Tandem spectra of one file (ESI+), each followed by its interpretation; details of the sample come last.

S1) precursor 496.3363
strong (>30%): 184.0709 [C9H12O4+•]
medium (5-30%): 104.1068 [C5H14NO+] 124.9993 [C2H6O4P+] 185.0762 313.2732 [C19H37O3+]
weak (<5%): 135.1151 143.0099 [C2H8O5P+] 165.0919 258.1165 496.3387 [C24H51NO7P+ (precursor)]
Assignment: Lipid: LPC 16:0 (C24H50NO7P, [M+H]+). It comes off at 403 s.

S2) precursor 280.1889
strong (>30%): 150.0903 [C9H12NO+] 195.0893 [C10H13NO3+•] 224.1274 [C12H18NO3+ (C4H8 lost)]
medium (5-30%): 91.0529 [C7H7+] 109.0650 [C7H9O+] 151.0919 152.1060 [C9H14NO+] 194.0811 [C10H12NO3+ (C6H14 lost)] 225.1282 280.1912 [C16H26NO3+ (precursor)]
Assignment: C16H26NO3+; most likely C16H25NO3 as [M+H]+. No structure assigned. It comes off at 405 s.

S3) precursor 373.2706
strong (>30%): 97.0642 [C6H9O+] 109.0652 [C7H9O+]
medium (5-30%): 99.0446 [C5H7O2+] 133.1028 135.1146 145.0990 159.1142 171.1160 [C13H15+] 337.2543 355.2627 [C24H35O2+ (H2O lost)]
Assignment: Ion formula C24H37O3+; adduct and structure open. Likely class: Steroids and steroid derivatives. It comes off at 419 s.

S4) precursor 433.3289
strong (>30%): 255.2086 [C19H27+] 273.2193 [C19H29O+]
medium (5-30%): 107.0856 [C8H11+] 133.1016 [C10H13+] 147.1188 149.1283 151.0740 [C9H11O2+] 161.1302 173.1337 256.2132
Assignment: C27H45O4+; most likely C27H44O4 as [M+H]+. No structure assigned. It comes off at 434 s.

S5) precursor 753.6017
strong (>30%): 359.2916 [C24H39O2+]
medium (5-30%): 149.1319 [C11H17+] 163.1475 [C12H19+] 195.1370 [C12H19O2+] 209.1518 [C13H21O2+] 249.1836 [C16H25O2+] 263.1985 [C17H27O2+] 323.2712 [C24H35+] 341.2809 [C24H37O+] 360.2947
Assignment: Ion formula C48H81O6+; adduct and structure open. Likely class: Steroids and steroid derivatives. It comes off at 438 s.

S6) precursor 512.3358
strong (>30%): 121.1017 [C9H13+] 135.1166 [C10H15+] 149.1318 [C11H17+] 154.0496 [C7H8NO3+] 177.1263 [C12H17O+] 218.0796 [C12H12NO3+] 236.0902 [C12H14NO4+] 323.2695 [C24H35+] 341.2803 [C24H37O+] 494.3239 [C31H44NO4+ (H2O lost)]
Assignment: Ion formula C31H46NO5+; adduct and structure open. Likely class: Steroids and steroid derivatives. It comes off at 442 s.

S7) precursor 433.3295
strong (>30%): 255.2093 [C19H27+] 273.2199 [C19H29O+]
medium (5-30%): 145.0990 147.1163 [C11H15+] 159.1150 [C12H15+] 161.1316 [C12H17+] 173.1320 [C13H17+] 256.2143 274.2228 433.3331 [C27H45O4+ (precursor)]
Assignment: Ion formula C27H45O4+; adduct and structure open. It comes off at 442 s.

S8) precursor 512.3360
strong (>30%): 135.1161 [C10H15+] 149.1326 [C11H17+] 154.0491 [C7H8NO3+] 163.1467 [C12H19+] 177.1266 [C12H17O+] 236.0903 [C12H14NO4+] 323.2716 [C24H35+] 341.2834 [C24H37O+] 494.3255 [C31H44NO4+ (H2O lost)] 495.3294
Assignment: Ion formula C31H46NO5+; adduct and structure open. Likely class: Steroids and steroid derivatives. It comes off at 443 s.

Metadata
Listed for the study as a whole: Homo sapiens, Bacteria
MS platform: Orbitrap Fusion
Preparation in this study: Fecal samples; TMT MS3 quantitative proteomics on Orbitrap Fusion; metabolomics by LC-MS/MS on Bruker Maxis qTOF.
Study design: Fecal samples from patients with ulcerative colitis of varying endoscopic severity were profiled by metabolomics and TMT metaproteomics. The design compares severity groups (UC 1 to 5) based on clinical endoscopic scores.
Title: UC Severity Multiomics MSV000082094
Repository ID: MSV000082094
